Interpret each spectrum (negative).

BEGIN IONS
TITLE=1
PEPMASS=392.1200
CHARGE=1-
87.0084 999 C3H3O3-
98.0608 118 C5H8NO-
170.0457 87 C7H8NO4-
END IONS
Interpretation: Likely formula C15H23NO11 ([M-H]-, ion C15H22NO11-). Likely class: Organooxygen compounds. It comes off at 4.7 min. CE 35.
Structure candidates for C15H23NO11 [M-H]-, most likely first: CC(=O)NC1C(O)CC(O)(C(=O)O)OC1C(O)C(COC(C)=O)OC(C)=O: 0.18; CC(=O)NC1C(O)CC(O)(C(=O)O)OC1C(OC(C)=O)C(O)COC(C)=O: 0.12; CC(=O)NC(C(O)CC(=O)C(=O)O)C(O)C(OC(C)=O)C(O)COC(C)=O: 0.03; none of these: 0.67

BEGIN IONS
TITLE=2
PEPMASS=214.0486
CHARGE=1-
78.9587 999 O3P-
140.0114 308 C2H7NO4P-
152.9957 83 C3H6O5P-
163.0008 31
214.0484 180 C5H13NO6P- precursor
END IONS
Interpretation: The ion is C5H13NO6P-. Likely class: Glycerophospholipids. It comes off at 4.9 min. CE 35.

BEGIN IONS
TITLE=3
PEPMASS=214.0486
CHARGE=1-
78.9587 999 O3P-
140.0114 255 C2H7NO4P-
152.9955 118 C3H6O5P-
214.0487 156 C5H13NO6P- precursor
END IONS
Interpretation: The ion is C5H13NO6P-. Likely class: Glycerophospholipids. It comes off at 4.7 min. CE 35.

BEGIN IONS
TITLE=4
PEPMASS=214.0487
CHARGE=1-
78.9587 999 O3P-
140.0115 315 C2H7NO4P-
152.9954 79 C3H6O5P-
178.1645 30
214.0479 147 C5H13NO6P- precursor
END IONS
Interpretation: The ion is C5H13NO6P-. Likely class: Glycerophospholipids. It comes off at 4.9 min. CE 35.

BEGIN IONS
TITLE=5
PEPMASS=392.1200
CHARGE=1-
87.0084 999 C3H3O3-
98.0607 123 C5H8NO-
170.0456 88 C7H8NO4-
END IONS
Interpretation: Likely formula C15H23NO11 ([M-H]-, ion C15H22NO11-). Likely class: Organooxygen compounds. It comes off at 4.9 min. CE 35.
Structure candidates for C15H23NO11 [M-H]-, most likely first: CC(=O)NC1C(O)CC(O)(C(=O)O)OC1C(O)C(COC(C)=O)OC(C)=O: 0.18; CC(=O)NC1C(O)CC(O)(C(=O)O)OC1C(OC(C)=O)C(O)COC(C)=O: 0.12; CC(=O)NC(C(O)CC(=O)C(=O)O)C(O)C(OC(C)=O)C(O)COC(C)=O: 0.03; none of these: 0.67

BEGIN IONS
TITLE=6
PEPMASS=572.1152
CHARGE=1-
78.9587 135 O3P-
96.9694 60 H2O4P-
111.0198 95 C4H3N2O2-
134.0469 999 C5H4N5-
211.0012 85
328.0448 52
437.0583 30
572.1132 95 C19H23N7O12P- precursor
END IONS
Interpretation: Likely formula C19H24N7O12P ([M-H]-, ion C19H23N7O12P-). It comes off at 4.8 min. CE 35.
Structure candidates for C19H24N7O12P [M-H]-, most likely first: Nc1ncnc2c1ncn2C1OC(CO)C(OP(=O)(O)OCC2OC(n3ccc(=O)[nH]c3=O)C(O)C2O)C1O: 0.48; Uridylyladenosine, Nc1ncnc2c1ncn2C1OC(COP(=O)(O)OC2C(CO)OC(n3ccc(=O)[nH]c3=O)C2O)C(O)C1O: 0.15; Nc1ncnc2c1ncn2C1OC(CO)C(O)C1OP(=O)(O)OCC1OC(n2ccc(=O)[nH]c2=O)C(O)C1O: 0.07; Nc1ncnc2c1ncn2C1OC(COP(=O)(O)OC2C(O)C(CO)OC2n2ccc(O)nc2=O)C(O)C1O: 0.05; none of these: 0.25

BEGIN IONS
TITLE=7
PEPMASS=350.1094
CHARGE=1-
87.0085 999 C3H3O3-
98.0608 140 C5H8NO-
170.0457 97 C7H8NO4-
315.3879 30
END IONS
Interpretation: Likely formula C13H21NO10 ([M-H]-, ion C13H20NO10-). Likely class: Organooxygen compounds. It comes off at 4.7 min. CE 35.
Structure candidates for C13H21NO10 [M-H]-, most likely first: N-Acetyl-9-O-acetylneuraminic acid, CC(=O)NC1C(O)CC(O)(C(=O)O)OC1C(O)C(O)COC(C)=O: 0.47; 7-O-Acetyl-N-acetylneuraminic acid, CC(=O)NC1C(O)CC(O)(C(=O)O)OC1C(OC(C)=O)C(O)CO: 0.10; CC(=O)NC(C(O)CC(=O)C(=O)O)C(O)C(O)C(O)COC(C)=O: 0.05; CC(=O)NC1C(O)CC(O)(C(=O)O)OC1C(O)C(CO)OC(C)=O: 0.04; CC(=O)NC1C(OC(C)=O)CC(O)(C(=O)O)OC1C(O)C(O)CO: 0.03; none of these: 0.31

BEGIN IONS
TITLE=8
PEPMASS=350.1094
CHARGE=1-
87.0085 999 C3H3O3-
98.0609 159 C5H8NO-
170.0453 72 C7H8NO4-
END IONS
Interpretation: Likely formula C13H21NO10 ([M-H]-, ion C13H20NO10-). Likely class: Organooxygen compounds. It comes off at 4.6 min. CE 35.
Structure candidates for C13H21NO10 [M-H]-, most likely first: N-Acetyl-9-O-acetylneuraminic acid, CC(=O)NC1C(O)CC(O)(C(=O)O)OC1C(O)C(O)COC(C)=O: 0.47; 7-O-Acetyl-N-acetylneuraminic acid, CC(=O)NC1C(O)CC(O)(C(=O)O)OC1C(OC(C)=O)C(O)CO: 0.10; CC(=O)NC(C(O)CC(=O)C(=O)O)C(O)C(O)C(O)COC(C)=O: 0.05; CC(=O)NC1C(O)CC(O)(C(=O)O)OC1C(O)C(CO)OC(C)=O: 0.04; CC(=O)NC1C(OC(C)=O)CC(O)(C(=O)O)OC1C(O)C(O)CO: 0.03; none of these: 0.31

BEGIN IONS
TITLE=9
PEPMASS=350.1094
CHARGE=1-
87.0085 999 C3H3O3-
98.0607 148 C5H8NO-
170.0457 68 C7H8NO4-
END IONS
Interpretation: Likely formula C13H21NO10 ([M-H]-, ion C13H20NO10-). Likely class: Organooxygen compounds. It comes off at 4.8 min. CE 35.
Structure candidates for C13H21NO10 [M-H]-, most likely first: N-Acetyl-9-O-acetylneuraminic acid, CC(=O)NC1C(O)CC(O)(C(=O)O)OC1C(O)C(O)COC(C)=O: 0.47; 7-O-Acetyl-N-acetylneuraminic acid, CC(=O)NC1C(O)CC(O)(C(=O)O)OC1C(OC(C)=O)C(O)CO: 0.10; CC(=O)NC(C(O)CC(=O)C(=O)O)C(O)C(O)C(O)COC(C)=O: 0.05; CC(=O)NC1C(O)CC(O)(C(=O)O)OC1C(O)C(CO)OC(C)=O: 0.04; CC(=O)NC1C(OC(C)=O)CC(O)(C(=O)O)OC1C(O)C(O)CO: 0.03; none of these: 0.31

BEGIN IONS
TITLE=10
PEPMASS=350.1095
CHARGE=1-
87.0084 999 C3H3O3-
98.0607 146 C5H8NO-
170.0452 60 C7H8NO4-
251.7993 32
271.8963 35
306.0232 33
346.6796 34
END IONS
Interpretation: Likely formula C13H21NO10 ([M-H]-, ion C13H20NO10-). Likely class: Organooxygen compounds. It comes off at 5.0 min. CE 35.
Structure candidates for C13H21NO10 [M-H]-, most likely first: N-Acetyl-9-O-acetylneuraminic acid, CC(=O)NC1C(O)CC(O)(C(=O)O)OC1C(O)C(O)COC(C)=O: 0.47; 7-O-Acetyl-N-acetylneuraminic acid, CC(=O)NC1C(O)CC(O)(C(=O)O)OC1C(OC(C)=O)C(O)CO: 0.10; CC(=O)NC(C(O)CC(=O)C(=O)O)C(O)C(O)C(O)COC(C)=O: 0.05; CC(=O)NC1C(O)CC(O)(C(=O)O)OC1C(O)C(CO)OC(C)=O: 0.04; CC(=O)NC1C(OC(C)=O)CC(O)(C(=O)O)OC1C(O)C(O)CO: 0.03; none of these: 0.31

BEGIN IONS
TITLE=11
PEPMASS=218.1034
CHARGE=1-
71.0136 140 C3H3O2-
71.0499 356 C4H7O- (*C(C)(C)CO)
88.0400 999 C3H6NO2-
99.0449 77 C5H7O2-
146.0819 299 C6H12NO3- (*NC(=O)C(O)C(C)(C)CO)
201.9991 30
218.1034 110 C9H16NO5- precursor
END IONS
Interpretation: Neutral formula C9H17NO5 ([M-H]-); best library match pantothenic acid, SMILES CC(C)(CO)C(O)C(=O)NCCC(=O)O. Compound class: Organic oxygen compounds > Organooxygen compounds. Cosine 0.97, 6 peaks. It comes off at 5.0 min. CE 35.

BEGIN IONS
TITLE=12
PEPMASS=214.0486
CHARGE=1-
78.9587 999 O3P-
140.0114 254 C2H7NO4P-
152.9955 110 C3H6O5P-
214.0484 205 C5H13NO6P- precursor
END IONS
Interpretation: The ion is C5H13NO6P-. Likely class: Glycerophospholipids. It comes off at 4.8 min. CE 35.

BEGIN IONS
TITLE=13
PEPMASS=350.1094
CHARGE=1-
56.8970 32
87.0084 999 C3H3O3-
98.0609 119 C5H8NO-
170.0456 63 C7H8NO4-
214.0485 32
293.9911 33
END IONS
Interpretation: Likely formula C13H21NO10 ([M-H]-, ion C13H20NO10-). Likely class: Organooxygen compounds. It comes off at 4.9 min. CE 35.
Structure candidates for C13H21NO10 [M-H]-, most likely first: N-Acetyl-9-O-acetylneuraminic acid, CC(=O)NC1C(O)CC(O)(C(=O)O)OC1C(O)C(O)COC(C)=O: 0.47; 7-O-Acetyl-N-acetylneuraminic acid, CC(=O)NC1C(O)CC(O)(C(=O)O)OC1C(OC(C)=O)C(O)CO: 0.10; CC(=O)NC(C(O)CC(=O)C(=O)O)C(O)C(O)C(O)COC(C)=O: 0.05; CC(=O)NC1C(O)CC(O)(C(=O)O)OC1C(O)C(CO)OC(C)=O: 0.04; CC(=O)NC1C(OC(C)=O)CC(O)(C(=O)O)OC1C(O)C(O)CO: 0.03; none of these: 0.31

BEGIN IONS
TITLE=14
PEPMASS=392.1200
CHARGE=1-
55.9105 35
59.0137 30
87.0084 999 C3H3O3-
89.0251 34
98.0609 122 C5H8NO-
170.0457 90 C7H8NO4-
220.0068 36
248.3129 36
259.1662 32
318.9244 34
344.3411 38
359.3898 33
END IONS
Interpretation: Likely formula C15H23NO11 ([M-H]-, ion C15H22NO11-). Likely class: Organooxygen compounds. It comes off at 5.0 min. CE 35.
Structure candidates for C15H23NO11 [M-H]-, most likely first: CC(=O)NC1C(O)CC(O)(C(=O)O)OC1C(O)C(COC(C)=O)OC(C)=O: 0.18; CC(=O)NC1C(O)CC(O)(C(=O)O)OC1C(OC(C)=O)C(O)COC(C)=O: 0.12; CC(=O)NC(C(O)CC(=O)C(=O)O)C(O)C(OC(C)=O)C(O)COC(C)=O: 0.03; none of these: 0.67

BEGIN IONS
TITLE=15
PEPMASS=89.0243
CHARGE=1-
62.0347 8
71.0135 36 C3H3O2-
87.0085 21
89.0241 999 C3H5O3- precursor
END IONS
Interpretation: The ion is C3H5O3-. It comes off at 4.8 min. CE 35.
Structure candidates for C3H6O3 [M-H]-, most likely first: Lactic acid, CC(O)C(=O)O: 0.30; Dihydroxyacetone, O=C(CO)CO: 0.04; 1,1-dihydroxypropan-2-one, CC(=O)C(O)O: 0.03; none of these: 0.63

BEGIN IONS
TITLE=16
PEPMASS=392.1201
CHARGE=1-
59.0136 32
87.0084 999 C3H3O3-
98.0608 111 C5H8NO-
170.0451 99 C7H8NO4-
END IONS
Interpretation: Likely formula C15H23NO11 ([M-H]-, ion C15H22NO11-). Likely class: Organooxygen compounds. It comes off at 4.6 min. CE 35.
Structure candidates for C15H23NO11 [M-H]-, most likely first: CC(=O)NC1C(O)CC(O)(C(=O)O)OC1C(O)C(COC(C)=O)OC(C)=O: 0.18; CC(=O)NC1C(O)CC(O)(C(=O)O)OC1C(OC(C)=O)C(O)COC(C)=O: 0.12; CC(=O)NC(C(O)CC(=O)C(=O)O)C(O)C(OC(C)=O)C(O)COC(C)=O: 0.03; none of these: 0.67

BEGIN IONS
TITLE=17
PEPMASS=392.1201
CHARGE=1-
87.0084 999 C3H3O3-
98.0608 136 C5H8NO-
170.0454 98 C7H8NO4-
END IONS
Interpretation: Likely formula C15H23NO11 ([M-H]-, ion C15H22NO11-). Likely class: Organooxygen compounds. It comes off at 4.6 min. CE 35.
Structure candidates for C15H23NO11 [M-H]-, most likely first: CC(=O)NC1C(O)CC(O)(C(=O)O)OC1C(O)C(COC(C)=O)OC(C)=O: 0.18; CC(=O)NC1C(O)CC(O)(C(=O)O)OC1C(OC(C)=O)C(O)COC(C)=O: 0.12; CC(=O)NC(C(O)CC(=O)C(=O)O)C(O)C(OC(C)=O)C(O)COC(C)=O: 0.03; none of these: 0.67

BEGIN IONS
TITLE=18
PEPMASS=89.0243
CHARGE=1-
66.9077 9
71.0135 37 C3H3O2-
87.0086 17
89.0241 999 C3H5O3- precursor
END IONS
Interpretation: Likely formula C3H6O3 ([M-H]-, ion C3H5O3-). It comes off at 4.6 min. CE 35.
Structure candidates for C3H6O3 [M-H]-, most likely first: Lactic acid, CC(O)C(=O)O: 0.42; Dihydroxyacetone, O=C(CO)CO: 0.15; none of these: 0.43

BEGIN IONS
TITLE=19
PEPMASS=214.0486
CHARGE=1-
78.9587 999 O3P-
140.0114 325 C2H7NO4P-
152.9954 77 C3H6O5P-
214.0482 175 C5H13NO6P- precursor
END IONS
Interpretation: The ion is C5H13NO6P-. Likely class: Glycerophospholipids. It comes off at 5.0 min. CE 35.

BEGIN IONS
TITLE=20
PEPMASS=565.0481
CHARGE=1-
54.9690 46
78.9587 999 O3P-
86.0013 56
96.9692 460 H2O4P-
111.0198 103 C4H3N2O2-
158.9253 115
207.9143 53
211.0011 80 C5H8O7P-
241.0118 154 C6H10O8P-
272.9565 56 C5H7O9P2-
299.8147 50
323.0284 556
565.0457 102 C15H23N2O17P2- precursor
END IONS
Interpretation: [M-H]-, C15H24N2O17P2, O=c1nc(O)ccn1C1OC(COP(=O)(O)OP(=O)(O)OC2OC(CO)C(O)C(O)C2O)C(O)C1O, Uridine diphosphate glucose [level 2] A positional isomer or stereoisomer could give the same spectrum. Belongs to Nucleosides, nucleotides, and analogues / Pyrimidine nucleotides. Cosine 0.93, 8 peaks. It comes off at 4.8 min. CE 35.

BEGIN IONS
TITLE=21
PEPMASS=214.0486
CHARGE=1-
78.9587 999 O3P-
140.0114 272 C2H7NO4P-
152.9957 88 C3H6O5P-
214.0485 181 C5H13NO6P- precursor
END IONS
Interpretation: The ion is C5H13NO6P-. Likely class: Glycerophospholipids. It comes off at 4.6 min. CE 35.

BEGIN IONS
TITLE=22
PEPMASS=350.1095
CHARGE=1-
87.0084 999 C3H3O3-
98.0609 115 C5H8NO-
170.0459 62 C7H8NO4-
END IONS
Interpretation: Likely formula C13H21NO10 ([M-H]-, ion C13H20NO10-). Likely class: Organooxygen compounds. It comes off at 4.5 min. CE 35.
Structure candidates for C13H21NO10 [M-H]-, most likely first: N-Acetyl-9-O-acetylneuraminic acid, CC(=O)NC1C(O)CC(O)(C(=O)O)OC1C(O)C(O)COC(C)=O: 0.47; 7-O-Acetyl-N-acetylneuraminic acid, CC(=O)NC1C(O)CC(O)(C(=O)O)OC1C(OC(C)=O)C(O)CO: 0.10; CC(=O)NC(C(O)CC(=O)C(=O)O)C(O)C(O)C(O)COC(C)=O: 0.05; CC(=O)NC1C(O)CC(O)(C(=O)O)OC1C(O)C(CO)OC(C)=O: 0.04; CC(=O)NC1C(OC(C)=O)CC(O)(C(=O)O)OC1C(O)C(O)CO: 0.03; none of these: 0.31

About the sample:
Organism or sample type: Homo sapiens
Mass spectrometer: Thermo Fusion Tribrid Orbitrap
Clinical group: non-IBD control
Treatment: none (non-IBD control)
Material: colon biopsy
This injection: factor: Control; sample source: Biopsy; chromatography: Reversed phase; ACQUITY UPLC CSH C18 (100 x 1 mm, 1.7 um)
Project: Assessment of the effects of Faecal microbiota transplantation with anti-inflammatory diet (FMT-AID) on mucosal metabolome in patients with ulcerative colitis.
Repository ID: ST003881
